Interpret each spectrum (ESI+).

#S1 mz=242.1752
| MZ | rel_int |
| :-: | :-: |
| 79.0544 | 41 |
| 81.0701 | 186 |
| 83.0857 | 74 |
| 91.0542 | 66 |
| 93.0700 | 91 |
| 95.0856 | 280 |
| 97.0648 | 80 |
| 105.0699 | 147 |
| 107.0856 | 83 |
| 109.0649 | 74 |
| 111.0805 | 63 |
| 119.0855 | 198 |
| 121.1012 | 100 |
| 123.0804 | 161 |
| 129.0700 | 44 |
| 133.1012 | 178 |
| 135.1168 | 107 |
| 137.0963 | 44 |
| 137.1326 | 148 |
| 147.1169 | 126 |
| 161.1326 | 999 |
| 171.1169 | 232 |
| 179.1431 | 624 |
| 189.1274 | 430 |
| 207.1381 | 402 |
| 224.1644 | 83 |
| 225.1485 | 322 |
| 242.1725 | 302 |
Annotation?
Composition C13H24NO3+; not identified further. Confidence 0.99. It comes off at 6.5 min.
Peak formulas, by exact mass: m/z 242.1725 C13H24NO3+ precursor; m/z 225.1485 C13H21O3+ (NH3 lost); m/z 224.1644 C13H22NO2+ (H2O lost); m/z 207.1381 C13H19O2+ (H2O + NH3 lost); m/z 189.1274 C13H17O+ (2 H2O + NH3 lost); m/z 179.1431 C12H19O+ (CH5NO2 lost); m/z 171.1169 C13H15+ (H9NO3 lost); m/z 161.1326 C12H17+ (CH7NO3 lost); m/z 147.1169 C11H15+ (C2H9NO3 lost); m/z 137.1326 C10H17+ (C3H7NO3 lost); m/z 137.0963 C9H13O+ (C4H11NO2 lost); m/z 135.1168 C10H15+ (C3H9NO3 lost); m/z 133.1012 C10H13+ (C3H11NO3 lost); m/z 129.0700 C10H9+ (C3H15NO3 lost); m/z 123.0804 C8H11O+ (C5H13NO2 lost); m/z 121.1012 C9H13+ (C4H11NO3 lost); m/z 119.0855 C9H11+ (C4H13NO3 lost); m/z 111.0805 C7H11O+ (C6H13NO2 lost); m/z 109.0649 C7H9O+ (C6H15NO2 lost); m/z 107.0856 C8H11+ (C5H13NO3 lost); m/z 105.0699 C8H9+ (C5H15NO3 lost); m/z 97.0648 C6H9O+ (C7H15NO2 lost); m/z 95.0856 C7H11+ (C6H13NO3 lost); m/z 93.0700 C7H9+ (C6H15NO3 lost); m/z 91.0542 C7H7+ (C6H17NO3 lost); m/z 83.0857 C6H11+ (C7H13NO3 lost); m/z 81.0701 C6H9+ (C7H15NO3 lost); m/z 79.0544 C6H7+ (C7H17NO3 lost)

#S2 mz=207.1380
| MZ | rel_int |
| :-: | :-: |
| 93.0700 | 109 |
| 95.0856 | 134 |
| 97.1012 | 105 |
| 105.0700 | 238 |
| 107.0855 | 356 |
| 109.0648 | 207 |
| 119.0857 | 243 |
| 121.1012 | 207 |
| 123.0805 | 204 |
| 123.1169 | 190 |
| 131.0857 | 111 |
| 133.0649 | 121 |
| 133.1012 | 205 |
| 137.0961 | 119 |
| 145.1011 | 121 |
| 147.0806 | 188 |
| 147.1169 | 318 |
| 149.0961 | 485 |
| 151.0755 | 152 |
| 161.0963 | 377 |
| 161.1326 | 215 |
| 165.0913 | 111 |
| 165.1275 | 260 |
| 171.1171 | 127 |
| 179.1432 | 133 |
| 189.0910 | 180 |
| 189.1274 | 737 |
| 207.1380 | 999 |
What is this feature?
Composition C13H19O2+; not identified further. Confidence 1.00. It comes off at 6.6 min.
Peak formulas, by exact mass: m/z 207.1380 C13H19O2+ precursor; m/z 189.1274 C13H17O+ (H2O lost); m/z 179.1432 C12H19O+ (CO lost); m/z 171.1171 C13H15+ (2 H2O lost); m/z 165.1275 C11H17O+ (C2H2O lost); m/z 165.0913 C10H13O2+ (C3H6 lost); m/z 161.1326 C12H17+ (CH2O2 lost); m/z 161.0963 C11H13O+ (C2H6O lost); m/z 151.0755 C9H11O2+ (C4H8 lost); m/z 149.0961 C10H13O+ (C3H6O lost); m/z 147.1169 C11H15+ (C2H4O2 lost); m/z 147.0806 C10H11O+ (C3H8O lost); m/z 145.1011 C11H13+ (C2H6O2 lost); m/z 137.0961 C9H13O+ (C4H6O lost); m/z 133.1012 C10H13+ (C3H6O2 lost); m/z 133.0649 C9H9O+ (C4H10O lost); m/z 131.0857 C10H11+ (C3H8O2 lost); m/z 123.1169 C9H15+ (C4H4O2 lost); m/z 123.0805 C8H11O+ (C5H8O lost); m/z 121.1012 C9H13+ (C4H6O2 lost); m/z 119.0857 C9H11+ (C4H8O2 lost); m/z 109.0648 C7H9O+ (C6H10O lost); m/z 107.0855 C8H11+ (C5H8O2 lost); m/z 105.0700 C8H9+ (C5H10O2 lost); m/z 97.1012 C7H13+ (C6H6O2 lost); m/z 95.0856 C7H11+ (C6H8O2 lost); m/z 93.0700 C7H9+ (C6H10O2 lost)

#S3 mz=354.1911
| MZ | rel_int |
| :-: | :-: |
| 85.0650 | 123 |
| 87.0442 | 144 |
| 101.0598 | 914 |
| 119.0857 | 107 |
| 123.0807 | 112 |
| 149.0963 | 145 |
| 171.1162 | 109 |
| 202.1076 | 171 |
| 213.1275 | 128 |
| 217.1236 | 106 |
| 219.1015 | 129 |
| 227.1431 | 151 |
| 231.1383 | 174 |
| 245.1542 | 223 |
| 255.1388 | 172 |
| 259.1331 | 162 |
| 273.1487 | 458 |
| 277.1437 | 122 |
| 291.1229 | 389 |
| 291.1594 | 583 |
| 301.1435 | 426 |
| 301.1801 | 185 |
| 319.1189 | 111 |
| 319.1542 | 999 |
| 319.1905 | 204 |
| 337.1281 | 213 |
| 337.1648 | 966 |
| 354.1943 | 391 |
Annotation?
Likely formula C18H24O6 ([M+NH4]+, ion C18H28NO6+). Confidence 0.95. It comes off at 6.5 min.
Peak formulas, by exact mass: m/z 354.1943 C18H28NO6+ precursor; m/z 337.1648 C18H25O6+ (NH3 lost); m/z 319.1542 C18H23O5+ (H2O + NH3 lost); m/z 301.1435 C18H21O4+ (2 H2O + NH3 lost); m/z 291.1594 C17H23O4+ (CH5NO2 lost); m/z 291.1229 C16H19O5+ (C2H9NO lost); m/z 277.1437 C16H21O4+ (C2H7NO2 lost); m/z 273.1487 C17H21O3+ (CH7NO3 lost); m/z 259.1331 C16H19O3+ (C2H9NO3 lost); m/z 255.1388 C17H19O2+ (CH9NO4 lost); m/z 245.1542 C16H21O2+ (C2H7NO4 lost); m/z 231.1383 C15H19O2+ (C3H9NO4 lost); m/z 227.1431 C16H19O+ (C2H9NO5 lost); m/z 219.1015 C13H15O3+ (C5H13NO3 lost); m/z 213.1275 C15H17O+ (C3H11NO5 lost); m/z 202.1076 C9H16NO4+ (C9H12O2 lost); m/z 171.1162 C13H15+ (C5H13NO6 lost); m/z 149.0963 C10H13O+; m/z 123.0807 C8H11O+; m/z 119.0857 C9H11+; m/z 101.0598 C5H9O2+; m/z 87.0442 C4H7O2+; m/z 85.0650 C5H9O+

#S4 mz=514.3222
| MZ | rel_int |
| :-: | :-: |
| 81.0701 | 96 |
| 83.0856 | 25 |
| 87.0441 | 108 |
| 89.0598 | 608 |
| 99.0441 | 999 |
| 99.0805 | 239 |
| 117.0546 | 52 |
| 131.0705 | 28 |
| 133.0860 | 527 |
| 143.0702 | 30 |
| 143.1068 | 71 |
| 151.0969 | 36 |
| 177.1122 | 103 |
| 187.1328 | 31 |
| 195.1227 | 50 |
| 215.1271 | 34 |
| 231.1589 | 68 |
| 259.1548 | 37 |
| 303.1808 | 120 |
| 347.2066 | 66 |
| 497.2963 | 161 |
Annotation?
Likely formula C23H44O11 ([M+NH4]+, ion C23H48NO11+). Confidence 0.96. It comes off at 6.6 min.
Peak formulas, by exact mass: m/z 497.2963 C23H45O11+ (NH3 lost); m/z 231.1589 C12H23O4+; m/z 195.1227 C8H19O5+; m/z 177.1122 C8H17O4+; m/z 143.1068 C8H15O2+; m/z 133.0860 C6H13O3+; m/z 117.0546 C5H9O3+; m/z 99.0805 C6H11O+; m/z 99.0441 C5H7O2+; m/z 89.0598 C4H9O2+; m/z 87.0441 C4H7O2+; m/z 81.0701 C6H9+

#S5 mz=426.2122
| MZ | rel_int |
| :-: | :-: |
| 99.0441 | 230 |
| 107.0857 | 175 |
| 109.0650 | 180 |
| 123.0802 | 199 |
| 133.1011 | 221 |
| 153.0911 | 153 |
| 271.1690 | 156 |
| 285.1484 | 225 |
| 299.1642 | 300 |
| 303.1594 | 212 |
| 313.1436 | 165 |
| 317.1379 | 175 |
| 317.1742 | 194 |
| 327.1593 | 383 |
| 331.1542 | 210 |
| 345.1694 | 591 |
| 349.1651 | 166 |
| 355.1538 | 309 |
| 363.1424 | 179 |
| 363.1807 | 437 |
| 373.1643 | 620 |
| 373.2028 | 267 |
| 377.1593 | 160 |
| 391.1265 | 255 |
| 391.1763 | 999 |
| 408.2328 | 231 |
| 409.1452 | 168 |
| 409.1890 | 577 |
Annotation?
Likely formula C21H28O8 ([M+NH4]+, ion C21H32NO8+). Confidence 0.95. It comes off at 6.6 min.
Peak formulas, by exact mass: m/z 391.1763 C21H27O7+ (H2O + NH3 lost); m/z 377.1593 C20H25O7+ (CH7NO lost); m/z 373.1643 C21H25O6+ (2 H2O + NH3 lost); m/z 363.1807 C20H27O6+ (CH5NO2 lost); m/z 355.1538 C21H23O5+ (H9NO3 lost); m/z 349.1651 C19H25O6+ (C2H7NO2 lost); m/z 345.1694 C20H25O5+ (CH7NO3 lost); m/z 331.1542 C19H23O5+ (C2H9NO3 lost); m/z 327.1593 C20H23O4+ (CH9NO4 lost); m/z 317.1742 C19H25O4+ (C2H7NO4 lost); m/z 317.1379 C18H21O5+ (C3H11NO3 lost); m/z 313.1436 C19H21O4+ (C2H11NO4 lost); m/z 303.1594 C18H23O4+ (C3H9NO4 lost); m/z 299.1642 C19H23O3+ (C2H9NO5 lost); m/z 285.1484 C18H21O3+ (C3H11NO5 lost); m/z 271.1690 C18H23O2+ (C3H9NO6 lost); m/z 153.0911 C9H13O2+; m/z 133.1011 C10H13+; m/z 123.0802 C8H11O+; m/z 109.0650 C7H9O+; m/z 107.0857 C8H11+; m/z 99.0441 C5H7O2+

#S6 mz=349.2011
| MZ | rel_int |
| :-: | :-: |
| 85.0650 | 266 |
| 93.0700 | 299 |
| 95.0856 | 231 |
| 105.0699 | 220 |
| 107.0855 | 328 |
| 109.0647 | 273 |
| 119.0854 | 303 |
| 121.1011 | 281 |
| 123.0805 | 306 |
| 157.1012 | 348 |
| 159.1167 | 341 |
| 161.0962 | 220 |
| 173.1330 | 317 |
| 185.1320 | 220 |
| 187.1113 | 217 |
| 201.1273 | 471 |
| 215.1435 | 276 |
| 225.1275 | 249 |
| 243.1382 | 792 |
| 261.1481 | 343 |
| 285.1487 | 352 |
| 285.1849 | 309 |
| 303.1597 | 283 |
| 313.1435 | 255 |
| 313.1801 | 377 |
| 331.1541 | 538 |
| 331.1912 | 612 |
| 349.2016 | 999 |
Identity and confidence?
Composition C20H29O5+; not identified further. Confidence 1.00. It comes off at 6.6 min.
Peak formulas, by exact mass: m/z 349.2016 C20H29O5+ precursor; m/z 331.1912 C20H27O4+ (H2O lost); m/z 313.1801 C20H25O3+ (2 H2O lost); m/z 303.1597 C18H23O4+ (C2H6O lost); m/z 285.1849 C19H25O2+ (CH2O2 + H2O lost); m/z 285.1487 C18H21O3+ (C2H8O2 lost); m/z 261.1481 C16H21O3+ (C4H8O2 lost); m/z 243.1382 C16H19O2+ (C4H10O3 lost); m/z 215.1435 C15H19O+ (C5H10O4 lost); m/z 201.1273 C14H17O+ (C6H12O4 lost); m/z 187.1113 C13H15O+ (C7H14O4 lost); m/z 185.1320 C14H17+ (C6H12O5 lost); m/z 173.1330 C13H17+ (C7H12O5 lost); m/z 161.0962 C11H13O+ (C9H16O4 lost); m/z 159.1167 C12H15+ (C8H14O5 lost); m/z 157.1012 C12H13+ (C8H16O5 lost); m/z 123.0805 C8H11O+; m/z 121.1011 C9H13+; m/z 119.0854 C9H11+; m/z 109.0647 C7H9O+; m/z 107.0855 C8H11+; m/z 105.0699 C8H9+; m/z 95.0856 C7H11+; m/z 93.0700 C7H9+; m/z 85.0650 C5H9O+

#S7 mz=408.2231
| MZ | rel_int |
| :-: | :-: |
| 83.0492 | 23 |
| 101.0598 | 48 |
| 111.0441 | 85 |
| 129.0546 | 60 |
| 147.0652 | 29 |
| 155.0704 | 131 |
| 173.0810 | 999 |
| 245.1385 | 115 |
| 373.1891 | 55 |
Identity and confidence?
Likely formula C18H30O9 ([M+NH4]+, ion C18H34NO9+). Confidence 0.98. It comes off at 6.6 min.
Peak formulas, by exact mass: m/z 245.1385 C12H21O5+ (C6H13NO4 lost); m/z 173.0810 C8H13O4+; m/z 155.0704 C8H11O3+; m/z 129.0546 C6H9O3+; m/z 111.0441 C6H7O2+; m/z 101.0598 C5H9O2+
Chance of each structure for C18H30O9 [M+NH4]+: 13% O=C(O)CCCCC(=O)OCCCCOC(=O)CCCCC(=O)OCCO (in silico); 87% other

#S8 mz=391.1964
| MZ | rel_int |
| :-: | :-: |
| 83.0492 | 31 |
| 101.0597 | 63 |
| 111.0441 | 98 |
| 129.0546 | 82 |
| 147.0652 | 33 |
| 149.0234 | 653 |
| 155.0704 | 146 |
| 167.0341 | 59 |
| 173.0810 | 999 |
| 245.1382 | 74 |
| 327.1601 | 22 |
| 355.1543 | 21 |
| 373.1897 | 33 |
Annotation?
Likely formula C18H30O9 ([M+H]+, ion C18H31O9+). Confidence 0.95. It comes off at 6.6 min.
Peak formulas, by exact mass: m/z 245.1382 C12H21O5+ (C6H10O4 lost); m/z 173.0810 C8H13O4+; m/z 167.0341 C8H7O4+; m/z 155.0704 C8H11O3+; m/z 149.0234 C8H5O3+; m/z 129.0546 C6H9O3+; m/z 111.0441 C6H7O2+; m/z 101.0597 C5H9O2+

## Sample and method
Source given for the study: environmental samples
MS platform: Q Exactive
Study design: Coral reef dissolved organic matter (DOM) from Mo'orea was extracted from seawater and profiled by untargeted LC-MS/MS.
Material: seawater DOM (PPL extract)
Method: Q Exactive LC-MS/MS, PPL extract
Setting: coral reef, Mo'orea
Study: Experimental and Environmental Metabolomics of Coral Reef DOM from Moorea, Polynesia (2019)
